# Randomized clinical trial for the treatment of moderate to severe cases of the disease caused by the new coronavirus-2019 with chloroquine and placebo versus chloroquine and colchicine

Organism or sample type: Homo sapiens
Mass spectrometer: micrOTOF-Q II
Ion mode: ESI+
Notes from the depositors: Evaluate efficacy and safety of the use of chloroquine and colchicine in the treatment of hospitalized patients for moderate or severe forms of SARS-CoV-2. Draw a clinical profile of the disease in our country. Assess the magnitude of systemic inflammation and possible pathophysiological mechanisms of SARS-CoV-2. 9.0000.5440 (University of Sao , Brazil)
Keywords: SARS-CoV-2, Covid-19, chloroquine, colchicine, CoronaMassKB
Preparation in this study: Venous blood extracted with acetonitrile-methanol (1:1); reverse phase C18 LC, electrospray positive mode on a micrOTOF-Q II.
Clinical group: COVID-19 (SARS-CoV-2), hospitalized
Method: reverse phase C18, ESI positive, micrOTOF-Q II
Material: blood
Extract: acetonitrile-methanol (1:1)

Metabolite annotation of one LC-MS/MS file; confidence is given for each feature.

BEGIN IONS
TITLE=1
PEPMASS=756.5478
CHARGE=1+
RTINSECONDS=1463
104.101 1
125.001 5 C2H6O4P+
184.072 6 C5H15NO4P+
282.266 2
283.987 1
326.088 1
383.865 2
461.687 2
576.464 1
613.502 3
614.517 3
675.508 2 C41H72O5P+ (CH7NO3 lost)
697.489 5
699.530 2 C40H76O7P+ (C2H3NO lost)
743.507 4
753.553 2
754.509 9
756.545 100 precursor
END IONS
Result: [M+H]+ of PC 34:3, C42H78NO8P (rule-based lipid annotation). Only the total of carbons and double bonds is known.

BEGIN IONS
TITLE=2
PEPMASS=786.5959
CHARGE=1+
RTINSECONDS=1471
98.981 2
104.099 5
105.106 3
124.996 11
184.073 23
211.145 2 C9H24O3P+
342.307 2
371.154 2
395.251 1
599.480 2
605.559 1
645.618 1 C43H81O3+
652.364 1
684.502 1 C42H71NO4P+
700.497 2
724.828 2
771.562 2
786.590 100 precursor
END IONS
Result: [M+H]+ of PC 36:2, C44H84NO8P (rule-based lipid annotation).

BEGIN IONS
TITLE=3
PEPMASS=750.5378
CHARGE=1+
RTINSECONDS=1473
105.067 7
292.297 8 C20H38N+
361.267 100
362.273 40
363.274 8
364.245 6 C21H34NO4+
387.281 13
390.273 56 C20H41NO4P+
391.277 13
484.279 11 C25H43NO6P+
609.509 27
610.521 35
612.536 5 C40H70NO3+
692.488 9
697.515 6 C40H74O7P+ (C3H3N lost)
732.538 5 C43H75NO6P+ (H2O lost)
748.542 21
750.540 44 precursor
END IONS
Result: Ion formula C43H77NO7P+; adduct and structure open. Class: Glycerophospholipids. Confidence 0.97.

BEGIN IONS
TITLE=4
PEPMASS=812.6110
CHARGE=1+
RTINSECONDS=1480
86.094 1
98.982 5
104.099 5
124.998 17 C2H6O4P+
184.071 21 C5H15NO4P+
185.070 2
262.897 1
395.267 1 C23H40O3P+
447.273 1
522.386 1 C27H57NO6P+
530.363 1
722.316 1
756.520 1
769.405 1
771.875 1
808.068 1
810.859 1
812.614 100 precursor
END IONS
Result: Level 3: PC 38:3 | C46H86NO8P | [M+H]+. Only the total of carbons and double bonds is known.

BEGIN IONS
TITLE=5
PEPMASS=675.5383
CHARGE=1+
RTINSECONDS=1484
98.978 7
104.108 7 C5H14NO+
124.998 15 C4HN2O3+
134.081 2 C5H12NO3+
184.072 11 C5H15NO4P+
279.091 2
287.249 2
308.287 2
337.219 2
426.706 2
464.290 2
465.287 3
475.150 3
489.273 2
533.449 2
657.512 3
657.677 2
675.534 100 precursor
END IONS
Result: sphingomyelin; SM 32:1;O2; C37H75N2O6P; [M+H]+. Sum composition; the individual chains are not resolved.

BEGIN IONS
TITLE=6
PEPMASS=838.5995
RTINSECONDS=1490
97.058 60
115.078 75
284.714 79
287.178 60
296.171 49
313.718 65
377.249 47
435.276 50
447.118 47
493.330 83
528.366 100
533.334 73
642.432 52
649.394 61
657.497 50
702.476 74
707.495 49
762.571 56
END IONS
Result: No confident match or formula.

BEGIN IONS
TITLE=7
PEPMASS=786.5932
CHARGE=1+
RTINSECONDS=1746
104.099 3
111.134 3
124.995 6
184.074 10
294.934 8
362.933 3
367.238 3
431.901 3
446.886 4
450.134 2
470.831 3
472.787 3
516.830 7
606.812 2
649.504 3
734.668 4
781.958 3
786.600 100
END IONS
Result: Fragments are those of a phosphatidylcholine. Mass fits PC 36:2, C44H84NO8P, as [M+H]+. Sum composition; the individual chains are not resolved.
